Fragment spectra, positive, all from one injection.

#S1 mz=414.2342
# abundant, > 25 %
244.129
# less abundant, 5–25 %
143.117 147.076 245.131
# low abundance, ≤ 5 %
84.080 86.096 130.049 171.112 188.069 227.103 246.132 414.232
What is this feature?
Likely formula C18H31N5O6 ([M+H]+, ion C18H32N5O6+). Elutes at 0.9 min.
Chance of each structure for C18H31N5O6 [M+H]+: CCC(C)C(NC(=O)CN)C(=O)N1CCCC1C(=O)NC(CCC(N)=O)C(=O)O (in silico): 0.11; CC(C)CC(NC(=O)CN)C(=O)N1CCCC1C(=O)NC(CCC(N)=O)C(=O)O (in silico): 0.05; something else: 0.84

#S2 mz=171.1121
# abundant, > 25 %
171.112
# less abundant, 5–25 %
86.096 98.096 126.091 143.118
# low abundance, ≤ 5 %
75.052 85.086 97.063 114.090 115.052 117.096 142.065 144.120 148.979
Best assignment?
Likely formula C8H14N2O2 ([M+H]+, ion C8H15N2O2+). Elutes at 0.9 min.
Chance of each structure for C8H14N2O2 [M+H]+: CCC(C)C1NC(=O)CNC1=O: 0.23; 3-(2-methylpropyl)piperazine-2,5-dione, CC(C)CC1NC(=O)CNC1=O: 0.18; 3,3-diethylpiperazine-2,5-dione, CCC1(CC)NC(=O)CNC1=O: 0.08; 3-butylpiperazine-2,5-dione, CCCCC1NC(=O)CNC1=O: 0.05; something else: 0.46

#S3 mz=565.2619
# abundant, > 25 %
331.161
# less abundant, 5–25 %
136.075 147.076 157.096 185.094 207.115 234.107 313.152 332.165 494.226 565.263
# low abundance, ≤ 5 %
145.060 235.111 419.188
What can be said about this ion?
Likely formula C25H36N6O9 ([M+H]+, ion C25H37N6O9+). Likely class: Polypeptides. Elutes at 1.0 min.
Chance of each structure for C25H36N6O9 [M+H]+: CC(N)C(=O)NC(Cc1ccc(O)cc1)C(=O)N1CCCC1C(=O)NC(CO)C(=O)NCC(=O)NC(C)C(=O)O (in silico): 0.10; CC(NC(=O)CNC(=O)C(CO)NC(=O)C1CCCN1C(=O)C(C)NC(=O)C(N)Cc1ccc(O)cc1)C(=O)O (in silico): 0.03; something else: 0.87

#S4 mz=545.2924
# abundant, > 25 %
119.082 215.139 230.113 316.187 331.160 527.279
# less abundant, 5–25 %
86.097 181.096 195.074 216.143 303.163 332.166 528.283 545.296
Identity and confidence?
Likely formula C23H40N6O9 ([M+H]+, ion C23H41N6O9+). Elutes at 1.0 min.
Chance of each structure for C23H40N6O9 [M+H]+: CC(C)C(NC(=O)C1CCCN1C(=O)C(NC(=O)C(CCC(N)=O)NC(=O)C(N)C(C)O)C(C)O)C(=O)O (in silico): 0.22; something else: 0.78

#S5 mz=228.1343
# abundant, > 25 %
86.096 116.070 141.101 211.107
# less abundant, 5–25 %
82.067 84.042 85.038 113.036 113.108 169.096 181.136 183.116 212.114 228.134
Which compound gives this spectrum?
The ion is C10H18N3O3+. Likely class: Carboxylic acids and derivatives. Elutes at 1.0 min.
Chance of each structure for C10H17N3O3 [M+H]+: CC(C)CC1NC(=O)C(CC(N)=O)NC1=O: 0.15; Cordycedipeptide A, CCC(C)C1NC(=O)C(CC(N)=O)NC1=O: 0.08; something else: 0.77

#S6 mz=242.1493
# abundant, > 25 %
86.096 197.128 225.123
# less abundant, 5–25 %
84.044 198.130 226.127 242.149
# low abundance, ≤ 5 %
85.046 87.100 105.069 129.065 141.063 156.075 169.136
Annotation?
The ion is C11H20N3O3+. Elutes at 1.1 min.

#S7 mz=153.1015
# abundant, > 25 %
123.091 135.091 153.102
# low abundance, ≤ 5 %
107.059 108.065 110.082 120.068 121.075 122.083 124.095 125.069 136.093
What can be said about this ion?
The ion is C8H13N2O+. Elutes at 1.1 min.

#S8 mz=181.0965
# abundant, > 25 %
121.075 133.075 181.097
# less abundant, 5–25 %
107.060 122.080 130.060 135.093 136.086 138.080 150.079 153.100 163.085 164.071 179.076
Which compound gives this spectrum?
The ion is C9H13N2O2+. Elutes at 1.1 min.

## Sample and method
Organism listed for the study: Escherichia coli
Instrument: maXis 4G
Material: culture supernatant
Extract: solid-phase extraction, methanol eluate
Medium: tryptic soy broth
Study: AMG Bloom Attack
Accession: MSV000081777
